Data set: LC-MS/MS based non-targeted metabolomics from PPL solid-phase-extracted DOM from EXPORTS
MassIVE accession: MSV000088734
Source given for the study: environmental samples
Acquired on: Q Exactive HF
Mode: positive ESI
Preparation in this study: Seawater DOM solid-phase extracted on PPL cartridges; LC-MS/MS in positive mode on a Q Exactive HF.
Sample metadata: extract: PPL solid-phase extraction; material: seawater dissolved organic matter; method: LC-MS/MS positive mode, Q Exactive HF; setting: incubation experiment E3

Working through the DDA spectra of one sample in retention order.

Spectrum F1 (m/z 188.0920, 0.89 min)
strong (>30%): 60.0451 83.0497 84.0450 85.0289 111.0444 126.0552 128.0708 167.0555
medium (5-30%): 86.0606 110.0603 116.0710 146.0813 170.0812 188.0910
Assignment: The ion is C8H14NO4+. Likely class: Organooxygen compounds. Confidence 1.00.
Fragment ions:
- 60.0451 = C2H6NO+ (loss of C6H8O3)
- 83.0497 = C5H7O+ (loss of C3H7NO3)
- 84.0450 = C4H6NO+ (loss of C4H8O3)
- 85.0289 = C4H5O2+ (loss of C4H9NO2)
- 86.0606 = C4H8NO+ (loss of C4H6O3)
- 110.0603 = C6H8NO+ (loss of C2H6O3)
- 111.0444 = C6H7O2+ (loss of C2H7NO2)
- 116.0710 = C5H10NO2+ (loss of C3H4O2)
- 126.0552 = C6H8NO2+ (loss of C2H6O2)
- 128.0708 = C6H10NO2+ (loss of C2H4O2)
- 146.0813 = C6H12NO3+ (loss of C2H2O)
- 170.0812 = C8H12NO3+ (loss of H2O)
- 188.0910 = precursor

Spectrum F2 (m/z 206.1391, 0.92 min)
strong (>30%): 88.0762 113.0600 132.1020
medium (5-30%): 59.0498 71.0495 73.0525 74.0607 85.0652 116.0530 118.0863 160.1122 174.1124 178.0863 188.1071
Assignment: The ion is C9H20NO4+. Confidence 0.99.
Fragment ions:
- 59.0498 = C3H7O+ (loss of C6H13NO3)
- 71.0495 = C4H7O+ (loss of C5H13NO3)
- 74.0607 = C3H8NO+ (loss of C6H12O3)
- 85.0652 = C5H9O+ (loss of C4H11NO3)
- 88.0762 = C4H10NO+ (loss of C5H10O3)
- 113.0600 = C6H9O2+ (loss of C3H11NO2)
- 118.0863 = C5H12NO2+ (loss of C4H8O2)
- 132.1020 = C6H14NO2+ (loss of C3H6O2)
- 174.1124 = C8H16NO3+ (loss of CH4O)

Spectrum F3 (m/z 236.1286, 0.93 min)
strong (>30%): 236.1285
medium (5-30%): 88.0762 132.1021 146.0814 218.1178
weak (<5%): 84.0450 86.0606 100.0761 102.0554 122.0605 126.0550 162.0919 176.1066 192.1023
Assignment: The ion is C13H18NO3+. Confidence 0.95.
Fragment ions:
- 84.0450 = C4H6NO+ (loss of C9H12O2)
- 86.0606 = C4H8NO+ (loss of C9H10O2)
- 88.0762 = C4H10NO+ (loss of C9H8O2)
- 100.0761 = C5H10NO+ (loss of C8H8O2)
- 102.0554 = C4H8NO2+ (loss of C9H10O)
- 122.0605 = C7H8NO+ (loss of C6H10O2)
- 126.0550 = C6H8NO2+ (loss of C7H10O)
- 132.1021 = C6H14NO2+ (loss of C7H4O)
- 146.0814 = C6H12NO3+ (loss of C7H6)
- 162.0919 = C10H12NO+ (loss of C3H6O2)
- 176.1066 = C11H14NO+ (loss of C2H4O2)
- 192.1023 = C11H14NO2+ (loss of C2H4O)
- 218.1178 = C13H16NO2+ (loss of H2O)
- 236.1285 = precursor

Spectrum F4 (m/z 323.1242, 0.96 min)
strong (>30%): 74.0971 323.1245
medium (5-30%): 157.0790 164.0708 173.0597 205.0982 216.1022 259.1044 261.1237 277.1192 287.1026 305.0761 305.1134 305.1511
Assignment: The ion is C15H19N2O6+. Confidence 0.96.
Fragment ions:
- 74.0971 = C4H12N+
- 164.0708 = C9H10NO2+ (loss of C6H9NO4)
- 173.0597 = C11H9O2+ (loss of C4H10N2O4)
- 205.0982 = C11H13N2O2+ (loss of C4H6O4)
- 216.1022 = C13H14NO2+ (loss of C2H5NO4)
- 261.1237 = C14H17N2O3+ (loss of CH2O3)
- 277.1192 = C14H17N2O4+ (loss of CH2O2)
- 305.1134 = C15H17N2O5+ (loss of H2O)
- 323.1245 = precursor

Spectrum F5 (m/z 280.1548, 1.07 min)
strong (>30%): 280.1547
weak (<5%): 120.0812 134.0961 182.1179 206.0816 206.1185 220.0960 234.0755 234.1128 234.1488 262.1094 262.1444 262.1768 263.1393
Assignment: The ion is C15H22NO4+. Confidence 0.98.
Fragment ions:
- 120.0812 = C8H10N+ (loss of C7H12O4)
- 134.0961 = C9H12N+ (loss of C6H10O4)
- 182.1179 = C10H16NO2+ (loss of C5H6O2)
- 206.0816 = C11H12NO3+ (loss of C4H10O)
- 206.1185 = C12H16NO2+ (loss of C3H6O2)
- 234.1128 = C13H16NO3+ (loss of C2H6O)
- 234.1488 = C14H20NO2+ (loss of CH2O2)
- 262.1444 = C15H20NO3+ (loss of H2O)
- 280.1547 = precursor

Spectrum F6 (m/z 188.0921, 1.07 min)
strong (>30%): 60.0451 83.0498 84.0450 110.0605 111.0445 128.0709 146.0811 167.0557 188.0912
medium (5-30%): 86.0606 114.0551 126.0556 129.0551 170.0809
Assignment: The ion is C8H14NO4+. Likely class: Organooxygen compounds. Confidence 1.00.
Fragment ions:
- 60.0451 = C2H6NO+ (loss of C6H8O3)
- 83.0498 = C5H7O+ (loss of C3H7NO3)
- 84.0450 = C4H6NO+ (loss of C4H8O3)
- 86.0606 = C4H8NO+ (loss of C4H6O3)
- 110.0605 = C6H8NO+ (loss of C2H6O3)
- 111.0445 = C6H7O2+ (loss of C2H7NO2)
- 114.0551 = C5H8NO2+ (loss of C3H6O2)
- 126.0556 = C6H8NO2+ (loss of C2H6O2)
- 128.0709 = C6H10NO2+ (loss of C2H4O2)
- 129.0551 = C6H9O3+ (loss of C2H5NO)
- 146.0811 = C6H12NO3+ (loss of C2H2O)
- 170.0809 = C8H12NO3+ (loss of H2O)
- 188.0912 = precursor

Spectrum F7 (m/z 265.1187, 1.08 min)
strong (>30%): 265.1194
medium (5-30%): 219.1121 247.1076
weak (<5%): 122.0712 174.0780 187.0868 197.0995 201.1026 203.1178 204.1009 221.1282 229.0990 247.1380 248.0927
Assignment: The ion is C13H17N2O4+. Confidence 1.00.
Fragment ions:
- 187.0868 = C11H11N2O+ (loss of C2H6O3)
- 201.1026 = C12H13N2O+ (loss of CH2O2 + H2O)
- 203.1178 = C12H15N2O+ (loss of CH2O3)
- 247.1076 = C13H15N2O3+ (loss of H2O)
- 248.0927 = C13H14NO4+ (loss of NH3)
- 265.1194 = precursor

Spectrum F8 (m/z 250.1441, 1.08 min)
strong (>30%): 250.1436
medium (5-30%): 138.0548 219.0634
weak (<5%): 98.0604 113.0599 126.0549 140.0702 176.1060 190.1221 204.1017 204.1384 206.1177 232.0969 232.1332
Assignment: The ion is C14H20NO3+. Confidence 0.95.
Fragment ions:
- 98.0604 = C5H8NO+ (loss of C9H12O2)
- 113.0599 = C6H9O2+ (loss of C8H11NO)
- 126.0549 = C6H8NO2+ (loss of C8H12O)
- 138.0548 = C7H8NO2+ (loss of C7H12O)
- 140.0702 = C7H10NO2+ (loss of C7H10O)
- 204.1017 = C12H14NO2+ (loss of C2H6O)
- 204.1384 = C13H18NO+ (loss of CH2O2)
- 206.1177 = C12H16NO2+ (loss of C2H4O)
- 232.1332 = C14H18NO2+ (loss of H2O)
- 250.1436 = precursor

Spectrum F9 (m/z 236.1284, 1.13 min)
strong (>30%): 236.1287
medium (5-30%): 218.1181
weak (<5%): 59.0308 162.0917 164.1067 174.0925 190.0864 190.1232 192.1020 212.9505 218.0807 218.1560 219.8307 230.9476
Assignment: The ion is C13H18NO3+. Confidence 0.98.
Fragment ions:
- 162.0917 = C10H12NO+ (loss of C3H6O2)
- 164.1067 = C10H14NO+ (loss of C3H4O2)
- 174.0925 = C11H12NO+ (loss of C2H6O2)
- 190.0864 = C11H12NO2+ (loss of C2H6O)
- 190.1232 = C12H16NO+ (loss of CH2O2)
- 192.1020 = C11H14NO2+ (loss of C2H4O)
- 218.1181 = C13H16NO2+ (loss of H2O)
- 236.1287 = precursor

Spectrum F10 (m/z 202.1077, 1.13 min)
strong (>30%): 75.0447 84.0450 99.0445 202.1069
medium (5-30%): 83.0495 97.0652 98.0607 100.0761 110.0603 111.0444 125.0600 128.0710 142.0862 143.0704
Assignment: The ion is C9H16NO4+. Confidence 1.00.
Fragment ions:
- 75.0447 = C3H7O2+ (loss of C6H9NO2)
- 83.0495 = C5H7O+ (loss of C4H9NO3)
- 84.0450 = C4H6NO+ (loss of C5H10O3)
- 97.0652 = C6H9O+ (loss of C3H7NO3)
- 98.0607 = C5H8NO+ (loss of C4H8O3)
- 99.0445 = C5H7O2+ (loss of C4H9NO2)
- 100.0761 = C5H10NO+ (loss of C4H6O3)
- 110.0603 = C6H8NO+ (loss of C3H8O3)
- 111.0444 = C6H7O2+ (loss of C3H9NO2)
- 125.0600 = C7H9O2+ (loss of C2H7NO2)
- 128.0710 = C6H10NO2+ (loss of C3H6O2)
- 142.0862 = C7H12NO2+ (loss of C2H4O2)
- 143.0704 = C7H11O3+ (loss of C2H5NO)
- 202.1069 = precursor

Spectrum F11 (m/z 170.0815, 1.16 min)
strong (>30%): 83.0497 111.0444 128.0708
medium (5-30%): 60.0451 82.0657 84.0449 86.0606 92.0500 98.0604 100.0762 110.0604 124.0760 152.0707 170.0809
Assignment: The ion is C8H12NO3+. Possibly formed in the source. Confidence 1.00.
Fragment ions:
- 60.0451 = C2H6NO+ (loss of C6H6O2)
- 82.0657 = C5H8N+ (loss of C3H4O3)
- 83.0497 = C5H7O+ (loss of C3H5NO2)
- 84.0449 = C4H6NO+ (loss of C4H6O2)
- 86.0606 = C4H8NO+ (loss of C4H4O2)
- 92.0500 = C6H6N+ (loss of C2H6O3)
- 98.0604 = C5H8NO+ (loss of C3H4O2)
- 100.0762 = C5H10NO+ (loss of C3H2O2)
- 110.0604 = C6H8NO+ (loss of C2H4O2)
- 111.0444 = C6H7O2+ (loss of C2H5NO)
- 124.0760 = C7H10NO+ (loss of CH2O2)
- 128.0708 = C6H10NO2+ (loss of C2H2O)
- 152.0707 = C8H10NO2+ (loss of H2O)
- 170.0809 = precursor

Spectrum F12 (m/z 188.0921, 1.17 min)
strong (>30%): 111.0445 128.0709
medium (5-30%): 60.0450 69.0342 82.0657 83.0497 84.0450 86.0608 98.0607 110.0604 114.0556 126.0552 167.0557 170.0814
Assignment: The ion is C8H14NO4+. Likely class: Organooxygen compounds. Possibly formed in the source. Confidence 1.00.
Fragment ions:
- 60.0450 = C2H6NO+ (loss of C6H8O3)
- 69.0342 = C4H5O+ (loss of C4H9NO3)
- 82.0657 = C5H8N+ (loss of C3H6O4)
- 83.0497 = C5H7O+ (loss of C3H7NO3)
- 84.0450 = C4H6NO+ (loss of C4H8O3)
- 86.0608 = C4H8NO+ (loss of C4H6O3)
- 98.0607 = C5H8NO+ (loss of C3H6O3)
- 110.0604 = C6H8NO+ (loss of C2H6O3)
- 111.0445 = C6H7O2+ (loss of C2H7NO2)
- 114.0556 = C5H8NO2+ (loss of C3H6O2)
- 126.0552 = C6H8NO2+ (loss of C2H6O2)
- 128.0709 = C6H10NO2+ (loss of C2H4O2)
- 170.0814 = C8H12NO3+ (loss of H2O)

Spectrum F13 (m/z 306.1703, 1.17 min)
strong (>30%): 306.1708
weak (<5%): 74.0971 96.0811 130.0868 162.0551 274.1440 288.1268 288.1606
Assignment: Best ion formula, uncertain: C17H24NO4+. Confidence 0.57.
Fragment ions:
- 74.0971 = C4H12N+
- 96.0811 = C6H10N+
- 130.0868 = C6H12NO2+ (loss of C11H12O2)
- 162.0551 = C9H8NO2+ (loss of C8H16O2)
- 274.1440 = C16H20NO3+ (loss of CH4O)
- 288.1606 = C17H22NO3+ (loss of H2O)
- 306.1708 = precursor

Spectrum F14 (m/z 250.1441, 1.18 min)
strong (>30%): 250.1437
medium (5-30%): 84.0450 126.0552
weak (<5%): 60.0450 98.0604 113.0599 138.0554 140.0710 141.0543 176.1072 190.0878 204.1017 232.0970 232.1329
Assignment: The ion is C14H20NO3+. Confidence 0.97.
Fragment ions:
- 60.0450 = C2H6NO+ (loss of C12H14O2)
- 84.0450 = C4H6NO+ (loss of C10H14O2)
- 98.0604 = C5H8NO+ (loss of C9H12O2)
- 113.0599 = C6H9O2+ (loss of C8H11NO)
- 126.0552 = C6H8NO2+ (loss of C8H12O)
- 138.0554 = C7H8NO2+ (loss of C7H12O)
- 140.0710 = C7H10NO2+ (loss of C7H10O)
- 141.0543 = C7H9O3+ (loss of C7H11N)
- 176.1072 = C11H14NO+ (loss of C3H6O2)
- 190.0878 = C11H12NO2+ (loss of C3H8O)
- 204.1017 = C12H14NO2+ (loss of C2H6O)
- 250.1437 = precursor

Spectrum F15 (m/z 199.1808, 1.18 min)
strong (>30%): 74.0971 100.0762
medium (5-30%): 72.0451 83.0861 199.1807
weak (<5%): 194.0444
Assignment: Ion C11H23N2O+, likely [M+H]+ of C11H22N2O; structure open. Likely class: Organic carbonic acids and derivatives. Confidence 0.95.
Chance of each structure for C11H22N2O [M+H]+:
- 20% 3-cyclohexyl-1,1-diethylurea, CCN(CC)C(=O)NC1CCCCC1
- 80% something else
Fragment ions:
- 72.0451 = C3H6NO+ (loss of C8H17N)
- 74.0971 = C4H12N+ (loss of C7H11NO)
- 83.0861 = C6H11+ (loss of C5H12N2O)
- 100.0762 = C5H10NO+ (loss of C6H13N)
- 199.1807 = precursor

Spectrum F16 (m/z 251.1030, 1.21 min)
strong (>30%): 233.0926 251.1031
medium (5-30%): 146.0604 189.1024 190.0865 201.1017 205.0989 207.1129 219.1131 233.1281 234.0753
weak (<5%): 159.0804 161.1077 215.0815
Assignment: The ion is C12H15N2O4+. Confidence 1.00.
Fragment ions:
- 146.0604 = C9H8NO+ (loss of C3H7NO3)
- 159.0804 = C11H11O+ (loss of CH4N2O3)
- 161.1077 = C10H13N2+ (loss of C2H2O4)
- 189.1024 = C11H13N2O+ (loss of CH2O3)
- 190.0865 = C11H12NO2+ (loss of CH3NO2)
- 207.1129 = C11H15N2O2+ (loss of CO2)
- 215.0815 = C12H11N2O2+ (loss of 2 H2O)
- 233.0926 = C12H13N2O3+ (loss of H2O)
- 251.1031 = precursor

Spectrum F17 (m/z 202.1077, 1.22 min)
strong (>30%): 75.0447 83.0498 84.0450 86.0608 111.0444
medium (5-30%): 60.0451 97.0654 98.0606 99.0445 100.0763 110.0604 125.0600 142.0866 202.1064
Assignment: The ion is C9H16NO4+. Confidence 1.00.
Fragment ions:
- 60.0451 = C2H6NO+ (loss of C7H10O3)
- 75.0447 = C3H7O2+ (loss of C6H9NO2)
- 83.0498 = C5H7O+ (loss of C4H9NO3)
- 84.0450 = C4H6NO+ (loss of C5H10O3)
- 86.0608 = C4H8NO+ (loss of C5H8O3)
- 97.0654 = C6H9O+ (loss of C3H7NO3)
- 98.0606 = C5H8NO+ (loss of C4H8O3)
- 99.0445 = C5H7O2+ (loss of C4H9NO2)
- 100.0763 = C5H10NO+ (loss of C4H6O3)
- 110.0604 = C6H8NO+ (loss of C3H8O3)
- 111.0444 = C6H7O2+ (loss of C3H9NO2)
- 125.0600 = C7H9O2+ (loss of C2H7NO2)
- 142.0866 = C7H12NO2+ (loss of C2H4O2)
- 202.1064 = precursor

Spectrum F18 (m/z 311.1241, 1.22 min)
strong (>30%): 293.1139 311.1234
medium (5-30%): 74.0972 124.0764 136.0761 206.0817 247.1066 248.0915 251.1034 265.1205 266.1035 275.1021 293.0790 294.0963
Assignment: The ion is C14H19N2O6+. Confidence 0.95.
Fragment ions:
- 74.0972 = C4H12N+
- 124.0764 = C7H10NO+ (loss of C7H9NO5)
- 136.0761 = C8H10NO+ (loss of C6H9NO5)
- 206.0817 = C11H12NO3+ (loss of C3H7NO3)
- 251.1034 = C12H15N2O4+ (loss of C2H4O2)
- 266.1035 = C13H16NO5+ (loss of CH3NO)
- 293.1139 = C14H17N2O5+ (loss of H2O)
- 311.1234 = precursor

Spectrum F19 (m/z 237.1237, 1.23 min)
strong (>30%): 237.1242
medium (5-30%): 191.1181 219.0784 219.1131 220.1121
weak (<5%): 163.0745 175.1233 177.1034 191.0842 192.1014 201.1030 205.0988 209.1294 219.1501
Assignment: The ion is C12H17N2O3+. Confidence 0.97.
Fragment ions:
- 175.1233 = C11H15N2+ (loss of CH2O3)
- 177.1034 = C10H13N2O+ (loss of C2H4O2)
- 191.1181 = C11H15N2O+ (loss of CH2O2)
- 201.1030 = C12H13N2O+ (loss of 2 H2O)
- 205.0988 = C11H13N2O2+ (loss of CH4O)
- 209.1294 = C11H17N2O2+ (loss of CO)
- 219.1131 = C12H15N2O2+ (loss of H2O)
- 237.1242 = precursor

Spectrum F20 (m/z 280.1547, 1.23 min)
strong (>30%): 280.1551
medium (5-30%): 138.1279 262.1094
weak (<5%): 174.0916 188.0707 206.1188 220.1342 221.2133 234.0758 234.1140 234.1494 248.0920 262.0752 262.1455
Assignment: The ion is C15H22NO4+. Confidence 0.98.
Fragment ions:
- 138.1279 = C9H16N+ (loss of C6H6O4)
- 174.0916 = C11H12NO+ (loss of C4H10O3)
- 206.1188 = C12H16NO2+ (loss of C3H6O2)
- 220.1342 = C13H18NO2+ (loss of C2H4O2)
- 234.1140 = C13H16NO3+ (loss of C2H6O)
- 234.1494 = C14H20NO2+ (loss of CH2O2)
- 262.1455 = C15H20NO3+ (loss of H2O)
- 280.1551 = precursor

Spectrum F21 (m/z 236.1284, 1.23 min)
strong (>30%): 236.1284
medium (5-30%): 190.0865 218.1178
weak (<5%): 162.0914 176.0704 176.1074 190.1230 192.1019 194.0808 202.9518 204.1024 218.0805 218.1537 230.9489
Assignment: The ion is C13H18NO3+. Confidence 1.00.
Fragment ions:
- 162.0914 = C10H12NO+ (loss of C3H6O2)
- 176.0704 = C10H10NO2+ (loss of C3H8O)
- 176.1074 = C11H14NO+ (loss of C2H4O2)
- 190.0865 = C11H12NO2+ (loss of C2H6O)
- 190.1230 = C12H16NO+ (loss of CH2O2)
- 192.1019 = C11H14NO2+ (loss of C2H4O)
- 204.1024 = C12H14NO2+ (loss of CH4O)
- 218.1178 = C13H16NO2+ (loss of H2O)
- 236.1284 = precursor

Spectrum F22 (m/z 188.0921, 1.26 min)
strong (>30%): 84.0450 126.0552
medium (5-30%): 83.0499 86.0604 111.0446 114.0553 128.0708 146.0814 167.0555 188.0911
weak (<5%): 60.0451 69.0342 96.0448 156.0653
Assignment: The ion is C8H14NO4+. Likely class: Organooxygen compounds. Confidence 1.00.
Fragment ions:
- 60.0451 = C2H6NO+ (loss of C6H8O3)
- 69.0342 = C4H5O+ (loss of C4H9NO3)
- 83.0499 = C5H7O+ (loss of C3H7NO3)
- 84.0450 = C4H6NO+ (loss of C4H8O3)
- 86.0604 = C4H8NO+ (loss of C4H6O3)
- 111.0446 = C6H7O2+ (loss of C2H7NO2)
- 114.0553 = C5H8NO2+ (loss of C3H6O2)
- 126.0552 = C6H8NO2+ (loss of C2H6O2)
- 128.0708 = C6H10NO2+ (loss of C2H4O2)
- 146.0814 = C6H12NO3+ (loss of C2H2O)
- 188.0911 = precursor

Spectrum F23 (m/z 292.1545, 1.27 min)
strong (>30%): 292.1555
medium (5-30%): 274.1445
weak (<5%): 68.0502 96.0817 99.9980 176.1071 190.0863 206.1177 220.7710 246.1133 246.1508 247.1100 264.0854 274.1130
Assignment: The ion is C16H22NO4+. Confidence 0.96.
Fragment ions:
- 68.0502 = C4H6N+
- 96.0817 = C6H10N+ (loss of C10H12O4)
- 176.1071 = C11H14NO+ (loss of C5H8O3)
- 190.0863 = C11H12NO2+ (loss of C5H10O2)
- 206.1177 = C12H16NO2+ (loss of C4H6O2)
- 246.1133 = C14H16NO3+ (loss of C2H6O)
- 274.1445 = C16H20NO3+ (loss of H2O)
- 292.1555 = precursor

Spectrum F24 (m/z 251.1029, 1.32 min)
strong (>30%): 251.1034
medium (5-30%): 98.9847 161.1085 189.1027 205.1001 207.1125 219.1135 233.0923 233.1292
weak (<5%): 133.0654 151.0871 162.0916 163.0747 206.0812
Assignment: The ion is C12H15N2O4+. Confidence 1.00.
Fragment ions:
- 133.0654 = C9H9O+ (loss of C3H6N2O3)
- 151.0871 = C8H11N2O+ (loss of C4H4O3)
- 161.1085 = C10H13N2+ (loss of C2H2O4)
- 162.0916 = C10H12NO+ (loss of C2H3NO3)
- 189.1027 = C11H13N2O+ (loss of CH2O3)
- 206.0812 = C11H12NO3+ (loss of CH3NO)
- 207.1125 = C11H15N2O2+ (loss of CO2)
- 233.0923 = C12H13N2O3+ (loss of H2O)
- 251.1034 = precursor

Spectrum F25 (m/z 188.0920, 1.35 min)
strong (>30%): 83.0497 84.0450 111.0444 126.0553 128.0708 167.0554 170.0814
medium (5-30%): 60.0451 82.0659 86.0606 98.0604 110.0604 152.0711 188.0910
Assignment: The ion is C8H14NO4+. Likely class: Organooxygen compounds. Confidence 1.00.
Fragment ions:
- 60.0451 = C2H6NO+ (loss of C6H8O3)
- 82.0659 = C5H8N+ (loss of C3H6O4)
- 83.0497 = C5H7O+ (loss of C3H7NO3)
- 84.0450 = C4H6NO+ (loss of C4H8O3)
- 86.0606 = C4H8NO+ (loss of C4H6O3)
- 98.0604 = C5H8NO+ (loss of C3H6O3)
- 110.0604 = C6H8NO+ (loss of C2H6O3)
- 111.0444 = C6H7O2+ (loss of C2H7NO2)
- 126.0553 = C6H8NO2+ (loss of C2H6O2)
- 128.0708 = C6H10NO2+ (loss of C2H4O2)
- 152.0711 = C8H10NO2+ (loss of 2 H2O)
- 170.0814 = C8H12NO3+ (loss of H2O)
- 188.0910 = precursor

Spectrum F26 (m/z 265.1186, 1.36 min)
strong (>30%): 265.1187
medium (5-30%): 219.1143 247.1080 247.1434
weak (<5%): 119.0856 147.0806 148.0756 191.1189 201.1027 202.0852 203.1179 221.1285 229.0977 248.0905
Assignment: The ion is C13H17N2O4+. Confidence 1.00.
Fragment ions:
- 119.0856 = C9H11+ (loss of C4H6N2O4)
- 147.0806 = C10H11O+ (loss of C3H6N2O3)
- 148.0756 = C9H10NO+ (loss of C4H7NO3)
- 191.1189 = C11H15N2O+ (loss of C2H2O3)
- 201.1027 = C12H13N2O+ (loss of CH2O2 + H2O)
- 203.1179 = C12H15N2O+ (loss of CH2O3)
- 219.1143 = C12H15N2O2+ (loss of CH2O2)
- 221.1285 = C12H17N2O2+ (loss of CO2)
- 229.0977 = C13H13N2O2+ (loss of 2 H2O)
- 247.1080 = C13H15N2O3+ (loss of H2O)
- 265.1187 = precursor

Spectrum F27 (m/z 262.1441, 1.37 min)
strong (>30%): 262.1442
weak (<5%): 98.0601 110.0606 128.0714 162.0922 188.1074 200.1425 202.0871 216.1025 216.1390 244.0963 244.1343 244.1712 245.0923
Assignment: The ion is C15H20NO3+. Confidence 0.98.
Fragment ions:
- 98.0601 = C5H8NO+ (loss of C10H12O2)
- 110.0606 = C6H8NO+ (loss of C9H12O2)
- 128.0714 = C6H10NO2+ (loss of C9H10O)
- 162.0922 = C10H12NO+ (loss of C5H8O2)
- 188.1074 = C12H14NO+ (loss of C3H6O2)
- 202.0871 = C12H12NO2+ (loss of C3H8O)
- 216.1025 = C13H14NO2+ (loss of C2H6O)
- 216.1390 = C14H18NO+ (loss of CH2O2)
- 244.1343 = C15H18NO2+ (loss of H2O)
- 262.1442 = precursor

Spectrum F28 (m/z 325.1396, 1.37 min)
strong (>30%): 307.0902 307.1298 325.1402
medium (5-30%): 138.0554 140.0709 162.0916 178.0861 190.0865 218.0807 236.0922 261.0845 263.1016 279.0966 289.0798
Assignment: The ion is C15H21N2O6+. Confidence 0.98.
Fragment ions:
- 138.0554 = C7H8NO2+ (loss of C8H13NO4)
- 140.0709 = C7H10NO2+ (loss of C8H11NO4)
- 162.0916 = C10H12NO+ (loss of C5H9NO5)
- 178.0861 = C10H12NO2+ (loss of C5H9NO4)
- 190.0865 = C11H12NO2+ (loss of C4H9NO4)
- 236.0922 = C12H14NO4+ (loss of C3H7NO2)
- 307.1298 = C15H19N2O5+ (loss of H2O)
- 325.1402 = precursor

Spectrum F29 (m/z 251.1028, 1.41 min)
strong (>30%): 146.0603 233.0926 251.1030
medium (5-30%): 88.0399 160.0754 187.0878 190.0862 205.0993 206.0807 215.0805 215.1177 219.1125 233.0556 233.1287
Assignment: The ion is C12H15N2O4+. Confidence 0.98.
Fragment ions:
- 88.0399 = C3H6NO2+ (loss of C9H9NO2)
- 146.0603 = C9H8NO+ (loss of C3H7NO3)
- 160.0754 = C10H10NO+ (loss of C2H5NO3)
- 187.0878 = C11H11N2O+ (loss of CH2O2 + H2O)
- 190.0862 = C11H12NO2+ (loss of CH3NO2)
- 233.0926 = C12H13N2O3+ (loss of H2O)
- 251.1030 = precursor

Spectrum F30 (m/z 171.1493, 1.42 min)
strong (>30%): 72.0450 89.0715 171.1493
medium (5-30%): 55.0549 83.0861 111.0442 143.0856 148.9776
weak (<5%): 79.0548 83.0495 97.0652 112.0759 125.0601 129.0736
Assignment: Ion C9H19N2O+, likely [M+H]+ of C9H18N2O; structure open. Confidence 0.94.
Chance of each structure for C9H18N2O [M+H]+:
- 43% 3-Cyclohexyl-1,1-dimethylurea, CN(C)C(=O)NC1CCCCC1
- 57% something else
Fragment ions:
- 55.0549 = C4H7+ (loss of C5H12N2O)
- 72.0450 = C3H6NO+ (loss of C6H13N)
- 83.0495 = C5H7O+ (loss of C4H12N2)
- 83.0861 = C6H11+ (loss of C3H8N2O)
- 89.0715 = C3H9N2O+ (loss of C6H10)
- 97.0652 = C6H9O+ (loss of C3H10N2)
- 112.0759 = C6H10NO+ (loss of C3H9N)
- 171.1493 = precursor

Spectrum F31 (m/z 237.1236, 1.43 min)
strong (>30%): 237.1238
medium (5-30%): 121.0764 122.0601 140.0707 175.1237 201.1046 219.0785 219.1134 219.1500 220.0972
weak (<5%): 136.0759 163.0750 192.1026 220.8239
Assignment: The ion is C12H17N2O3+. Confidence 0.99.
Fragment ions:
- 121.0764 = C7H9N2+ (loss of C5H8O3)
- 122.0601 = C7H8NO+ (loss of C5H9NO2)
- 136.0759 = C8H10NO+ (loss of C4H7NO2)
- 140.0707 = C7H10NO2+ (loss of C5H7NO)
- 163.0750 = C10H11O2+ (loss of C2H6N2O)
- 175.1237 = C11H15N2+ (loss of CH2O3)
- 192.1026 = C11H14NO2+ (loss of CH3NO)
- 219.1134 = C12H15N2O2+ (loss of H2O)
- 220.0972 = C12H14NO3+ (loss of NH3)
- 237.1238 = precursor

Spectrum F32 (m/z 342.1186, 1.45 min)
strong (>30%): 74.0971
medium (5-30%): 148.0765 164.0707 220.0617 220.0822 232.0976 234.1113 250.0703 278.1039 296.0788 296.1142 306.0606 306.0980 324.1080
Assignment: Ion C15H20NO8+, likely [M+H]+ of C15H19NO8; structure open. Confidence 0.86.
Fragment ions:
- 74.0971 = C4H12N+
- 148.0765 = C9H10NO+ (loss of C6H10O7)
- 164.0707 = C9H10NO2+ (loss of C6H10O6)
- 220.0617 = C11H10NO4+ (loss of C4H10O4)
- 220.0822 = C8H14NO6+ (loss of C7H6O2)
- 232.0976 = C13H14NO3+ (loss of C2H6O5)
- 278.1039 = C14H16NO5+ (loss of CH2O2 + H2O)
- 296.1142 = C14H18NO6+ (loss of CH2O2)
- 306.0980 = C15H16NO6+ (loss of 2 H2O)
- 324.1080 = C15H18NO7+ (loss of H2O)

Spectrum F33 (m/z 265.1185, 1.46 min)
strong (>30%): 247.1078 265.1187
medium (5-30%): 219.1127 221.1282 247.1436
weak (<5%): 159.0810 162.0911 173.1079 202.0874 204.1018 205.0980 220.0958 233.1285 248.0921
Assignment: The ion is C13H17N2O4+. Confidence 0.99.
Fragment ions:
- 159.0810 = C11H11O+ (loss of C2H6N2O3)
- 162.0911 = C10H12NO+ (loss of C3H5NO3)
- 173.1079 = C11H13N2+ (loss of C2H4O4)
- 202.0874 = C12H12NO2+ (loss of CH5NO2)
- 204.1018 = C12H14NO2+ (loss of CH3NO2)
- 205.0980 = C11H13N2O2+ (loss of C2H4O2)
- 219.1127 = C12H15N2O2+ (loss of CH2O2)
- 221.1282 = C12H17N2O2+ (loss of CO2)
- 247.1078 = C13H15N2O3+ (loss of H2O)
- 248.0921 = C13H14NO4+ (loss of NH3)
- 265.1187 = precursor
